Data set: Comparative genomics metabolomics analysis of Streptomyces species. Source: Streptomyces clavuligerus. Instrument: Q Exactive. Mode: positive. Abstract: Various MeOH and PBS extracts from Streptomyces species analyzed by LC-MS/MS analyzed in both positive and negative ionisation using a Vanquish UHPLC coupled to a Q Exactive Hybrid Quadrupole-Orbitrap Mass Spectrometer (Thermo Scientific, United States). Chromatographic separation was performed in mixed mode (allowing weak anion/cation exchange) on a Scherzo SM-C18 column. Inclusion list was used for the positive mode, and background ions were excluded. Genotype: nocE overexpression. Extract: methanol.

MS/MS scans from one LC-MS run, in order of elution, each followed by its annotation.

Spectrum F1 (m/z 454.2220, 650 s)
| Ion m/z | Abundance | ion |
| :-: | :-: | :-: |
| 91.0547 | 164 | C7H7+ |
| 96.0448 | 164 | C5H6NO+ |
| 105.0702 | 181 | C8H9+ |
| 107.0858 | 730 | C8H11+ |
| 119.0857 | 167 | C9H11+ |
| 131.0856 | 250 | C10H11+ |
| 152.0341 | 291 | C7H6NO3+ |
| 159.1167 | 1000 | C12H15+ |
| 169.1011 | 209 | C13H13+ |
| 172.0881 | 869 | C12H12O+• |
| 187.1116 | 738 | C13H15O+ |
| 232.0604 | 177 | C12H10NO4+ |
| 286.1062 | 186 |  |
| 338.1387 | 188 | C20H20NO4+ |
| 376.1903 | 277 | C24H26NO3+ (C2H6O3 lost) |
| 386.1748 | 172 | C25H24NO3+ (CH8O3 lost) |
| 404.1852 | 525 | C25H26NO4+ (CH6O2 lost) |
| 422.1959 | 569 | C25H28NO5+ (CH4O lost) |
-> The ion is C26H32NO6+. Estimated probability 0.94.

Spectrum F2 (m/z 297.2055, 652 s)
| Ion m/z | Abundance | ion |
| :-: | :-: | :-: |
| 79.0548 | 359 | C6H7+ |
| 81.0704 | 778 | C6H9+ |
| 83.0860 | 211 | C6H11+ |
| 93.0703 | 595 | C7H9+ |
| 95.0860 | 1000 | C7H11+ |
| 105.0702 | 205 | C8H9+ |
| 107.0858 | 489 | C8H11+ |
| 109.1015 | 535 | C8H13+ |
| 121.1013 | 642 | C9H13+ |
| 123.0807 | 214 | C8H11O+ |
| 123.1170 | 222 | C9H15+ |
| 133.0648 | 764 | C9H9O+ |
| 135.1168 | 335 | C10H15+ |
| 251.2005 | 234 | C16H27O2+ (CH2O2 lost) |
| 256.2997 | 259 |  |
| 279.1953 | 486 | C17H27O3+ (H2O lost) |
| 279.2307 | 279 |  |
| 297.2043 | 246 | precursor |
-> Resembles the [M+H-H2O]+ spectrum of FA 17:2;O (m/z 265.2162); the precursor differs by +O2. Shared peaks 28, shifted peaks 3. That gives C17H29O4+. The formula is firmer than the structure.

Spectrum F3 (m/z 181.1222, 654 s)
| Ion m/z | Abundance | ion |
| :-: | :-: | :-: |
| 79.0548 | 352 | C6H7+ |
| 81.0704 | 531 | C6H9+ |
| 83.0497 | 167 | C5H7O+ (C6H10O lost) |
| 91.0547 | 115 | C7H7+ (C4H10O2 lost) |
| 93.0703 | 482 | C7H9+ (C4H8O2 lost) |
| 95.0860 | 126 | C7H11+ (C4H6O2 lost) |
| 107.0859 | 390 | C8H11+ (C3H6O2 lost) |
| 116.9722 | 374 |  |
| 119.0857 | 131 | C9H11+ (C2H6O2 lost) |
| 121.1014 | 1000 | C9H13+ (C2H4O2 lost) |
| 123.0806 | 162 | C8H11O+ (C3H6O lost) |
| 135.0807 | 162 | C9H11O+ (C2H6O lost) |
| 135.1169 | 357 | C10H15+ (CH2O2 lost) |
| 139.0390 | 103 |  |
| 145.1012 | 210 | C11H13+ (2 H2O lost) |
| 163.0752 | 103 |  |
| 163.1116 | 259 | C11H15O+ (H2O lost) |
| 181.1223 | 152 | precursor |
-> Likely formula C11H16O2 ([M+H]+, ion C11H17O2+). Estimated probability 0.80.

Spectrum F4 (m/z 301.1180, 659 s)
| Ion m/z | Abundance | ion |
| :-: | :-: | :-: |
| 79.0548 | 49 | C6H7+ |
| 91.0547 | 70 | C7H7+ |
| 95.0860 | 55 | C7H11+ |
| 103.0546 | 125 | C8H7+ |
| 105.0702 | 43 | C8H9+ |
| 107.0494 | 65 | C7H7O+ |
| 120.0809 | 220 | C8H10N+ |
| 126.0550 | 53 | C6H8NO2+ |
| 130.0652 | 43 | C9H8N+ |
| 131.0491 | 63 | C9H7O+ |
| 136.0393 | 158 | C7H6NO2+ |
| 154.0498 | 74 | C7H8NO3+ |
| 198.0913 | 117 | C13H12NO+ |
| 226.0861 | 42 | C14H12NO2+ (C2H5NO2 lost) |
| 238.0861 | 62 | C15H12NO2+ (CH5NO2 lost) |
| 255.1126 | 99 | C15H15N2O2+ (CH2O2 lost) |
| 259.1076 | 55 | C14H15N2O3+ (C2H2O lost) |
| 301.1180 | 1000 | precursor |
-> Likely formula C16H16N2O4 ([M+H]+, ion C16H17N2O4+). Likely class: Carboxylic acids and derivatives. Estimated probability 0.89.

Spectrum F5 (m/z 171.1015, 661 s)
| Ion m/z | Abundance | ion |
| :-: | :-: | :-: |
| 71.0862 | 36 |  |
| 79.0548 | 259 | C6H7+ (C3H8O3 lost) |
| 81.0705 | 273 | C6H9+ (C3H6O3 lost) |
| 83.0497 | 89 | C5H7O+ (C4H8O2 lost) |
| 83.0861 | 681 | C6H11+ (C3H4O3 lost) |
| 91.0547 | 48 | C7H7+ (C2H8O3 lost) |
| 93.0704 | 93 | C7H9+ (C2H6O3 lost) |
| 97.0653 | 30 |  |
| 97.1016 | 1000 | C7H13+ (C2H2O3 lost) |
| 101.0964 | 34 |  |
| 107.0859 | 270 | C8H11+ (CH2O2 + H2O lost) |
| 111.0807 | 54 | C7H11O+ (C2H4O2 lost) |
| 125.0963 | 283 | C8H13O+ (CH2O2 lost) |
| 128.0623 | 31 |  |
| 129.0701 | 64 |  |
| 135.0806 | 37 |  |
| 143.0856 | 87 |  |
| 156.0934 | 151 |  |
-> The ion is C9H15O3+. Estimated probability 1.00.

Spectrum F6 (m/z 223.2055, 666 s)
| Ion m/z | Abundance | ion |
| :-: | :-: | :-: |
| 79.0547 | 27 |  |
| 81.0704 | 100 | C6H9+ |
| 83.0861 | 95 | C6H11+ |
| 85.0653 | 1000 | C5H9O+ |
| 93.0703 | 61 | C7H9+ |
| 95.0859 | 121 | C7H11+ |
| 97.1016 | 37 |  |
| 99.0808 | 67 | C6H11O+ |
| 107.0858 | 66 | C8H11+ |
| 109.1015 | 144 | C8H13+ |
| 111.1171 | 130 | C8H15+ |
| 113.0963 | 81 | C7H13O+ |
| 121.1013 | 47 | C9H13+ |
| 123.1169 | 52 | C9H15+ |
| 135.1168 | 26 |  |
| 149.1325 | 38 |  |
| 163.1480 | 42 | C12H19+ (C3H8O lost) |
| 223.2051 | 182 | precursor |
-> The ion is C15H27O+. Estimated probability 1.00.

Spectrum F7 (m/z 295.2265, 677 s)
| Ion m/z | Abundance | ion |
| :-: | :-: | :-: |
| 71.0862 | 395 | C5H11+ |
| 79.0548 | 334 | C6H7+ |
| 81.0705 | 1000 | C6H9+ |
| 83.0861 | 367 | C6H11+ |
| 91.0547 | 259 | C7H7+ |
| 93.0704 | 510 | C7H9+ |
| 95.0860 | 915 | C7H11+ |
| 97.1016 | 298 | C7H13+ |
| 99.0809 | 338 | C6H11O+ |
| 107.0859 | 493 | C8H11+ |
| 109.1015 | 566 | C8H13+ |
| 121.1014 | 361 | C9H13+ |
| 123.1170 | 268 | C9H15+ |
| 125.0963 | 234 | C8H13O+ |
| 135.1169 | 303 | C10H15+ |
| 147.1170 | 250 | C11H15+ |
| 261.2196 | 264 |  |
| 279.2289 | 912 |  |
-> The ion is C18H31O3+. Estimated probability 1.00.

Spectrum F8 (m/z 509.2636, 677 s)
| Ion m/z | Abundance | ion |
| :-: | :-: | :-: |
| 79.0549 | 193 | C6H7+ |
| 81.0705 | 254 | C6H9+ |
| 91.0547 | 188 | C7H7+ |
| 93.0703 | 229 | C7H9+ |
| 95.0860 | 206 | C7H11+ |
| 105.0703 | 229 | C8H9+ |
| 107.0859 | 214 | C8H11+ |
| 119.0857 | 175 | C9H11+ |
| 121.1015 | 168 | C9H13+ |
| 122.0601 | 227 | C7H8NO+ |
| 131.0857 | 169 | C10H11+ |
| 139.0866 | 428 | C7H11N2O+ |
| 140.0704 | 154 | C7H10NO2+ |
| 183.0767 | 367 | C8H11N2O3+ |
| 275.1430 | 183 | C20H19O+ |
| 455.2323 | 258 | C29H31N2O3+ (3 H2O lost) |
| 473.2437 | 1000 | C29H33N2O4+ (2 H2O lost) |
| 491.2507 | 635 |  |
-> Likely formula C29H36N2O6 ([M+H]+, ion C29H37N2O6+). Likely class: Prenol lipids. Estimated probability 0.97.

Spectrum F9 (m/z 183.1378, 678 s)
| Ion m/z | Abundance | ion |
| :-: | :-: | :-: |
| 81.0705 | 639 | C6H9+ |
| 93.0704 | 104 | C7H9+ (C4H10O2 lost) |
| 95.0860 | 1000 | C7H11+ (C4H8O2 lost) |
| 105.0703 | 90 | C8H9+ (C3H10O2 lost) |
| 107.0859 | 119 | C8H11+ (C3H8O2 lost) |
| 109.1015 | 246 | C8H13+ (C3H6O2 lost) |
| 113.0600 | 107 | C6H9O2+ (C5H10 lost) |
| 113.9640 | 369 |  |
| 118.9676 | 310 |  |
| 119.0858 | 154 | C9H11+ (C2H8O2 lost) |
| 123.0807 | 234 | C8H11O+ (C3H8O lost) |
| 123.1171 | 190 | C9H15+ (C2H4O2 lost) |
| 131.9744 | 225 |  |
| 137.0963 | 115 | C9H13O+ (C2H6O lost) |
| 137.1325 | 801 | C10H17+ (CH2O2 lost) |
| 147.1167 | 99 | C11H15+ (2 H2O lost) |
| 165.1275 | 246 | C11H17O+ (H2O lost) |
| 183.1381 | 266 | precursor |
-> The ion is C11H19O2+. Estimated probability 1.00.

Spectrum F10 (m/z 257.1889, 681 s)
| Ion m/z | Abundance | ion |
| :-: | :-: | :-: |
| 81.0705 | 251 | C6H9+ |
| 91.0548 | 135 | C7H7+ |
| 93.0705 | 165 | C7H9+ |
| 95.0860 | 355 | C7H11+ |
| 105.0702 | 135 | C8H9+ |
| 107.0860 | 146 | C8H11+ |
| 109.1016 | 209 | C8H13+ |
| 119.0856 | 168 | C9H11+ |
| 121.1014 | 173 | C9H13+ |
| 131.0857 | 260 | C10H11+ |
| 145.1012 | 281 | C11H13+ |
| 157.1012 | 142 | C12H13+ |
| 159.0806 | 132 | C11H11O+ (C7H14 lost) |
| 159.1169 | 190 | C12H15+ (C6H10O lost) |
| 173.1326 | 181 | C13H17+ (C5H8O lost) |
| 183.1017 | 318 |  |
| 239.1812 | 156 |  |
| 257.1909 | 1000 | precursor |
-> The ion is C18H25O+. Estimated probability 1.00.

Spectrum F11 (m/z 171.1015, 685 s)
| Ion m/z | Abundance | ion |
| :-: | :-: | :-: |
| 73.0291 | 48 | C3H5O2+ (C6H10O lost) |
| 79.0549 | 283 | C6H7+ (C3H8O3 lost) |
| 81.0705 | 279 | C6H9+ (C3H6O3 lost) |
| 83.0497 | 117 | C5H7O+ (C4H8O2 lost) |
| 83.0861 | 718 | C6H11+ (C3H4O3 lost) |
| 87.0446 | 731 | C4H7O2+ (C5H8O lost) |
| 91.0547 | 47 | C7H7+ (C2H8O3 lost) |
| 93.0704 | 112 | C7H9+ (C2H6O3 lost) |
| 95.0861 | 46 | C7H11+ (C2H4O3 lost) |
| 97.1016 | 1000 | C7H13+ (C2H2O3 lost) |
| 101.0601 | 139 | C5H9O2+ (C4H6O lost) |
| 107.0859 | 303 | C8H11+ (CH2O2 + H2O lost) |
| 111.0808 | 88 | C7H11O+ (C2H4O2 lost) |
| 125.0963 | 288 | C8H13O+ (CH2O2 lost) |
| 128.0623 | 44 |  |
| 129.0701 | 113 |  |
| 143.0856 | 136 |  |
| 156.0935 | 120 |  |
-> The ion is C9H15O3+. Estimated probability 1.00.

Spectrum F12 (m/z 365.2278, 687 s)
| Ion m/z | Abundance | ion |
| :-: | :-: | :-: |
| 81.0704 | 37 | C6H9+ |
| 83.0861 | 54 | C6H11+ |
| 87.0810 | 29 | C5H11O+ |
| 93.0704 | 21 | C7H9+ |
| 95.0860 | 69 | C7H11+ |
| 97.0652 | 29 | C6H9O+ |
| 97.1016 | 101 | C7H13+ |
| 107.0859 | 39 | C8H11+ |
| 109.1015 | 20 | C8H13+ |
| 111.0808 | 39 | C7H11O+ |
| 121.1014 | 38 | C9H13+ |
| 123.1170 | 21 | C9H15+ |
| 163.1479 | 31 | C12H19+ |
| 181.1587 | 110 | C12H21O+ |
| 193.1222 | 23 | C12H17O2+ |
| 195.0993 | 39 |  |
| 333.2038 | 21 |  |
| 365.2296 | 1000 | precursor |
-> C16H33N2O7+ fits the precursor and fragments; [M+H]+ of C16H32N2O7. Structure not assigned.

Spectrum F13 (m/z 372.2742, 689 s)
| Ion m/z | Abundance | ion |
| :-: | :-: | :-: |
| 71.0862 | 58 | C5H11+ |
| 72.0450 | 69 | C3H6NO+ |
| 81.0704 | 47 | C6H9+ |
| 83.0861 | 233 | C6H11+ |
| 85.1017 | 33 |  |
| 95.0859 | 38 |  |
| 97.1016 | 190 | C7H13+ |
| 100.0397 | 588 | C4H6NO2+ |
| 109.1014 | 30 |  |
| 111.1171 | 76 | C8H15+ |
| 219.2107 | 47 | C16H27+ |
| 226.2527 | 94 | C15H32N+ |
| 237.2212 | 76 | C16H29O+ |
| 254.2476 | 43 | C16H32NO+ |
| 308.2581 | 847 | C19H34NO2+ (CH2O2 + H2O lost) |
| 326.2686 | 176 | C19H36NO3+ (CH2O2 lost) |
| 336.2528 | 44 | C20H34NO3+ (2 H2O lost) |
| 354.2636 | 1000 | C20H36NO4+ (H2O lost) |
-> Likely formula C20H37NO5 ([M+H]+, ion C20H38NO5+). Estimated probability 0.99.
Possible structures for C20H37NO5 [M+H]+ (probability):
  CCCCCCCCCCCCCCC(NC(=O)CCC(=O)O)C(=O)O (in silico) 0.18
  other 0.82

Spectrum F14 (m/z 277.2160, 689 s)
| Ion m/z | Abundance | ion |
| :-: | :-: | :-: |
| 79.0549 | 269 | C6H7+ |
| 81.0705 | 416 | C6H9+ |
| 93.0704 | 704 | C7H9+ |
| 95.0860 | 320 | C7H11+ |
| 107.0859 | 292 | C8H11+ |
| 119.0857 | 254 | C9H11+ |
| 121.1014 | 1000 | C9H13+ |
| 135.1169 | 240 | C10H15+ |
| 139.1117 | 207 | C9H15O+ |
| 151.1118 | 475 | C10H15O+ |
| 159.1169 | 182 | C12H15+ |
| 161.1324 | 232 | C12H17+ |
| 175.1481 | 182 | C13H19+ |
| 185.1324 | 195 |  |
| 201.1638 | 333 | C15H21+ (C3H8O2 lost) |
| 203.1430 | 182 | C14H19O+ (C4H10O lost) |
| 259.2055 | 295 | C18H27O+ (H2O lost) |
| 277.2161 | 958 | precursor |
-> The ion is C18H29O2+. Estimated probability 1.00.

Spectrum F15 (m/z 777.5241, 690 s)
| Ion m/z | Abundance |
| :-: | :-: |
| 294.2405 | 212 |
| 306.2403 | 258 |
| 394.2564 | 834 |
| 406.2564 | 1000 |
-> Unassigned.

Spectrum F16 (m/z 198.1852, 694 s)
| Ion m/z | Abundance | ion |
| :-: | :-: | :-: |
| 71.0862 | 95 | C5H11+ |
| 83.0861 | 140 | C6H11+ |
| 86.0606 | 543 | C4H8NO+ |
| 93.0703 | 51 | C7H9+ |
| 95.0860 | 29 | C7H11+ |
| 96.0812 | 54 | C6H10N+ |
| 97.1016 | 85 | C7H13+ |
| 100.0761 | 49 | C5H10NO+ (C7H14 lost) |
| 107.0859 | 36 | C8H11+ (C4H13NO lost) |
| 110.0967 | 108 | C7H12N+ (C5H12O lost) |
| 111.0807 | 67 | C7H11O+ (C5H13N lost) |
| 111.1171 | 34 | C8H15+ (C4H9NO lost) |
| 113.0838 | 31 |  |
| 114.0916 | 81 | C6H12NO+ (C6H12 lost) |
| 121.1013 | 41 | C9H13+ (C3H11NO lost) |
| 128.1071 | 42 | C7H14NO+ (C5H10 lost) |
| 180.1747 | 44 | C12H22N+ (H2O lost) |
| 198.1852 | 1000 | precursor |
-> The ion is C12H24NO+. Estimated probability 1.00.

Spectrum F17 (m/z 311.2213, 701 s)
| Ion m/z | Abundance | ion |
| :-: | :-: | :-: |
| 71.0862 | 84 | C5H11+ |
| 79.0549 | 79 | C6H7+ |
| 81.0705 | 130 | C6H9+ |
| 83.0861 | 79 | C6H11+ |
| 91.0548 | 60 | C7H7+ |
| 93.0704 | 98 | C7H9+ |
| 95.0496 | 58 | C6H7O+ |
| 95.0860 | 106 | C7H11+ |
| 97.1016 | 107 | C7H13+ |
| 99.0809 | 62 | C6H11O+ |
| 107.0859 | 93 | C8H11+ |
| 109.1016 | 105 | C8H13+ |
| 119.0858 | 53 | C9H11+ |
| 121.1013 | 66 | C9H13+ |
| 125.0963 | 142 | C8H13O+ |
| 133.1012 | 52 | C10H13+ |
| 275.2004 | 194 | C18H27O2+ (2 H2O lost) |
| 293.2110 | 1000 | C18H29O3+ (H2O lost) |
-> The ion is C18H31O4+. Estimated probability 1.00.

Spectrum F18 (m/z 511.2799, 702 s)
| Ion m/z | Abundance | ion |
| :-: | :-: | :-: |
| 97.0777 | 90 |  |
| 122.0602 | 176 | C7H8NO+ |
| 139.0866 | 367 | C7H11N2O+ |
| 140.0706 | 120 | C7H10NO2+ |
| 154.0499 | 150 | C7H8NO3+ |
| 164.0705 | 120 | C9H10NO2+ |
| 183.0766 | 308 | C8H11N2O3+ |
| 193.0988 | 90 |  |
| 209.1324 | 92 | C16H17+ |
| 251.1814 | 141 |  |
| 253.1584 | 110 | C18H21O+ |
| 267.1744 | 96 | C19H23O+ |
| 277.1585 | 203 | C20H21O+ |
| 402.2058 | 117 | C26H28NO3+ |
| 420.2162 | 121 | C26H30NO4+ (C3H9NO2 lost) |
| 457.2482 | 269 | C29H33N2O3+ (3 H2O lost) |
| 475.2591 | 1000 | C29H35N2O4+ (2 H2O lost) |
| 493.2693 | 798 | C29H37N2O5+ (H2O lost) |
-> The ion is C29H39N2O6+. Estimated probability 1.00.

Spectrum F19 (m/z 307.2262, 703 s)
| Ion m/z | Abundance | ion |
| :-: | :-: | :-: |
| 71.0862 | 604 | C5H11+ |
| 79.0548 | 669 | C6H7+ |
| 81.0705 | 954 | C6H9+ |
| 91.0547 | 513 | C7H7+ |
| 93.0704 | 937 | C7H9+ |
| 95.0860 | 907 | C7H11+ |
| 105.0703 | 656 | C8H9+ |
| 107.0859 | 1000 | C8H11+ |
| 109.1015 | 923 | C8H13+ |
| 119.0494 | 712 |  |
| 119.0858 | 448 | C9H11+ |
| 121.1014 | 845 | C9H13+ |
| 125.0963 | 460 | C8H13O+ |
| 135.1169 | 759 | C10H15+ |
| 145.1012 | 471 | C11H13+ |
| 277.2160 | 762 | C18H29O2+ (CH2O lost) |
| 291.1962 | 529 |  |
| 291.2327 | 763 |  |
-> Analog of FA 18:4; mass difference +30.0106, +CH2O. 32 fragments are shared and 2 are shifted. That gives C19H30O3 ([M+H]+). The scaffold is a hypothesis.

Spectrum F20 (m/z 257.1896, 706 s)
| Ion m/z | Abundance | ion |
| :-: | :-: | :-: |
| 81.0704 | 89 | C6H9+ |
| 91.0547 | 70 | C7H7+ |
| 95.0860 | 129 | C7H11+ |
| 105.0702 | 81 | C8H9+ |
| 109.1015 | 78 | C8H13+ |
| 131.0856 | 1000 | C10H11+ |
| 143.0855 | 166 | C11H11+ |
| 145.1012 | 517 | C11H13+ |
| 157.1013 | 131 | C12H13+ |
| 159.1168 | 109 | C12H15+ (C6H10O lost) |
| 169.1011 | 82 | C13H13+ (C5H12O lost) |
| 171.1167 | 103 | C13H15+ (C5H10O lost) |
| 173.1325 | 63 | C13H17+ (C5H8O lost) |
| 183.1167 | 88 | C14H15+ (C4H10O lost) |
| 197.1323 | 60 | C15H17+ (C3H8O lost) |
| 211.1888 | 135 |  |
| 239.1799 | 113 | C18H23+ (H2O lost) |
| 257.1911 | 656 | precursor |
-> The ion is C18H25O+. Estimated probability 1.00.

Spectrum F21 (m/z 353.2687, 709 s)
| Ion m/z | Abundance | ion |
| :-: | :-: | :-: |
| 79.0548 | 429 | C6H7+ |
| 81.0704 | 813 | C6H9+ |
| 91.0547 | 228 | C7H7+ |
| 93.0703 | 678 | C7H9+ |
| 95.0859 | 722 | C7H11+ |
| 105.0702 | 204 | C8H9+ |
| 107.0858 | 502 | C8H11+ |
| 109.1015 | 316 | C8H13+ |
| 119.0493 | 369 | C8H7O+ |
| 121.1013 | 450 | C9H13+ |
| 131.0856 | 295 | C10H11+ |
| 135.1168 | 366 | C10H15+ |
| 145.1011 | 223 | C11H13+ |
| 149.1324 | 317 | C11H17+ |
| 163.1480 | 261 | C12H19+ |
| 173.1324 | 258 | C13H17+ |
| 243.2105 | 467 | C18H27+ |
| 261.2210 | 1000 | C18H29O+ (C3H8O3 lost) |
-> [M+H]+ of MG 18:3, C21H36O4. Estimated probability 0.92.

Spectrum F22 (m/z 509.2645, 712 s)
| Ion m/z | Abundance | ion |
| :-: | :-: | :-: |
| 93.0704 | 279 | C7H9+ |
| 100.0397 | 259 | C4H6NO2+ |
| 107.0859 | 241 | C8H11+ |
| 109.1015 | 241 | C8H13+ |
| 121.1013 | 276 | C9H13+ |
| 144.0292 | 285 | C5H6NO4+ |
| 147.1167 | 270 | C11H15+ |
| 154.0499 | 252 | C7H8NO3+ |
| 267.1743 | 234 | C19H23O+ |
| 277.1583 | 365 | C20H21O+ |
| 319.1691 | 331 | C22H23O2+ |
| 350.1747 | 316 | C22H24NO3+ |
| 390.2061 | 278 | C25H28NO3+ |
| 400.1906 | 399 | C26H26NO3+ |
| 418.2009 | 918 | C26H28NO4+ (C3H9NO2 lost) |
| 436.2109 | 290 |  |
| 473.2433 | 382 | C29H33N2O4+ (2 H2O lost) |
| 491.2538 | 1000 | C29H35N2O5+ (H2O lost) |
-> The ion is C29H37N2O6+. Estimated probability 0.94.

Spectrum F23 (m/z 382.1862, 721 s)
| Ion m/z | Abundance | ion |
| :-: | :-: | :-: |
| 79.0548 | 157 | C6H7+ |
| 81.0705 | 326 | C6H9+ |
| 88.0398 | 849 | C3H6NO2+ |
| 93.0702 | 215 | C7H9+ |
| 95.0860 | 487 | C7H11+ |
| 107.0860 | 151 | C8H11+ |
| 109.1016 | 227 | C8H13+ |
| 123.0807 | 219 | C8H11O+ |
| 138.0913 | 357 | C8H12NO+ |
| 156.1019 | 211 | C8H14NO2+ |
| 174.1128 | 229 | C8H16NO3+ |
| 200.0918 | 250 | C9H14NO4+ |
| 202.1073 | 1000 | C9H16NO4+ |
| 312.1078 | 196 | C14H18NO7+ (C5H10 lost) |
| 326.1245 | 195 | C15H20NO7+ (C4H8 lost) |
| 341.2084 | 232 |  |
| 364.1754 | 221 | C19H26NO6+ (H2O lost) |
| 382.1885 | 235 | precursor |
-> Likely formula C19H27NO7 ([M+H]+, ion C19H28NO7+). Estimated probability 0.74.

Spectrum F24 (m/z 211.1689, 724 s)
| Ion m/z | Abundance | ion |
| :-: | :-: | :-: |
| 70.0659 | 92 |  |
| 71.0862 | 72 | C5H11+ |
| 79.0549 | 81 | C6H7+ |
| 81.0341 | 108 | C5H5O+ |
| 81.0705 | 257 | C6H9+ |
| 83.0861 | 100 | C6H11+ |
| 85.0290 | 418 | C4H5O2+ |
| 86.0971 | 110 |  |
| 93.0704 | 95 | C7H9+ |
| 95.0860 | 374 | C7H11+ |
| 98.9846 | 131 |  |
| 105.0703 | 89 | C8H9+ |
| 109.1016 | 146 | C8H13+ |
| 123.0807 | 75 | C8H11O+ (C5H12O lost) |
| 123.1172 | 75 | C9H15+ (C4H8O2 lost) |
| 141.0910 | 1000 | C8H13O2+ (C5H10 lost) |
| 147.1169 | 92 | C11H15+ (C2H8O2 lost) |
| 211.1694 | 741 | precursor |
-> Level 4: C13H23O2+.

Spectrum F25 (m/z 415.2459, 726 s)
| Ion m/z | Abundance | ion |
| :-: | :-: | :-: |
| 81.0705 | 246 | C6H9+ |
| 91.0546 | 194 | C7H7+ |
| 93.0704 | 278 | C7H9+ |
| 95.0496 | 403 | C6H7O+ |
| 95.0860 | 274 | C7H11+ |
| 105.0702 | 336 | C8H9+ |
| 107.0859 | 333 | C8H11+ |
| 109.0651 | 320 | C7H9O+ |
| 109.1015 | 240 | C8H13+ |
| 119.0857 | 1000 | C9H11+ |
| 121.0650 | 222 | C8H9O+ |
| 121.1014 | 191 | C9H13+ |
| 123.0807 | 188 | C8H11O+ |
| 133.1013 | 357 | C10H13+ |
| 143.0856 | 213 | C11H11+ |
| 145.1012 | 218 | C11H13+ |
| 161.0961 | 552 | C11H13O+ |
| 219.1377 | 168 | C14H19O2+ |
-> The ion is C25H35O5+. Estimated probability 0.98.

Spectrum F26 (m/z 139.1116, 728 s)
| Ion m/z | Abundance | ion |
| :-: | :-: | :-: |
| 71.0135 | 394 |  |
| 71.0498 | 290 | C4H7O+ (C5H8 lost) |
| 71.0863 | 196 | C5H11+ (C4H4O lost) |
| 72.0451 | 290 |  |
| 81.0340 | 173 | C5H5O+ (C4H10 lost) |
| 81.0705 | 716 | C6H9+ (C3H6O lost) |
| 85.0290 | 161 |  |
| 95.0135 | 357 |  |
| 95.0496 | 302 | C6H7O+ (C3H8 lost) |
| 95.0860 | 1000 | C7H11+ (C2H4O lost) |
| 97.0652 | 202 | C6H9O+ (C3H6 lost) |
| 99.0446 | 176 |  |
| 99.0809 | 260 | C6H11O+ (C3H4 lost) |
| 116.9722 | 480 |  |
| 123.0445 | 332 |  |
| 123.0808 | 221 | C8H11O+ (CH4 lost) |
| 123.1170 | 190 |  |
| 126.0312 | 167 |  |
-> The ion is C9H15O+. Estimated probability 0.99.

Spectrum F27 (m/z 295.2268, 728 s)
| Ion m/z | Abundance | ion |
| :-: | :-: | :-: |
| 71.0863 | 223 | C5H11+ |
| 81.0705 | 425 | C6H9+ |
| 83.0862 | 160 | C6H11+ |
| 93.0704 | 207 | C7H9+ |
| 95.0860 | 571 | C7H11+ |
| 107.0859 | 264 | C8H11+ |
| 109.1015 | 593 | C8H13+ |
| 121.1014 | 246 | C9H13+ |
| 123.1170 | 169 | C9H15+ |
| 135.0806 | 177 | C9H11O+ |
| 137.0962 | 220 | C9H13O+ |
| 139.0754 | 191 | C8H11O2+ |
| 149.1326 | 272 | C11H17+ |
| 151.1483 | 168 | C11H19+ |
| 167.1432 | 156 | C11H19O+ |
| 195.1381 | 1000 | C12H19O2+ |
| 261.2212 | 236 |  |
| 279.2321 | 566 |  |
-> The ion is C18H31O3+. Estimated probability 1.00.

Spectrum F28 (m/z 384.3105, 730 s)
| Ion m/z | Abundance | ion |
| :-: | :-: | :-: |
| 72.0450 | 69 | C3H6NO+ |
| 81.0704 | 359 | C6H9+ |
| 83.0861 | 190 | C6H11+ |
| 95.0860 | 411 | C7H11+ |
| 97.1016 | 146 | C7H13+ |
| 100.0397 | 391 | C4H6NO2+ |
| 101.0237 | 53 | C4H5O3+ |
| 109.1015 | 232 | C8H13+ |
| 111.1171 | 51 | C8H15+ |
| 123.1170 | 96 | C9H15+ |
| 144.0656 | 52 | C6H10NO3+ |
| 266.2840 | 203 | C18H36N+ |
| 284.2943 | 103 | C18H38NO+ |
| 330.2788 | 217 | C22H36NO+ (3 H2O lost) |
| 343.2240 | 66 |  |
| 348.2896 | 1000 | C22H38NO2+ (2 H2O lost) |
| 366.3002 | 372 | C22H40NO3+ (H2O lost) |
| 384.3115 | 70 | precursor |
-> The ion is C22H42NO4+. Likely class: Fatty Acyls. Estimated probability 0.99.

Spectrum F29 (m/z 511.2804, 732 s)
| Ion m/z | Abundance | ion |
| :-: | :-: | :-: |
| 81.0705 | 437 | C6H9+ |
| 83.0497 | 451 |  |
| 93.0703 | 589 | C7H9+ |
| 95.0860 | 475 | C7H11+ |
| 100.0397 | 453 | C4H6NO2+ |
| 105.0703 | 437 | C8H9+ |
| 107.0859 | 667 | C8H11+ |
| 109.1015 | 676 | C8H13+ |
| 119.0858 | 440 | C9H11+ |
| 121.1013 | 487 | C9H13+ |
| 133.1013 | 437 | C10H13+ |
| 144.0292 | 580 | C5H6NO4+ |
| 147.1168 | 383 | C11H15+ |
| 182.0448 | 472 | C8H8NO4+ |
| 420.2166 | 526 | C26H30NO4+ (C3H9NO2 lost) |
| 475.2592 | 978 | C29H35N2O4+ (2 H2O lost) |
| 493.2690 | 1000 | C29H37N2O5+ (H2O lost) |
| 511.2797 | 399 | precursor |
-> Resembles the [M+H]+ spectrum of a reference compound (CC(=O)C1C(C)CC2C1C=CC1C3CC=CC(=O)NCCC(O)c4[nH]c(O)c(c4O)C(=O)C=CC3CC12, m/z 509.2646); the precursor differs by +H2. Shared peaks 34, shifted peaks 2. That gives C29H38N2O6 ([M+H]+). Probably two more hydrogens (a reduced form); the site is not known. The formula is firmer than the structure.
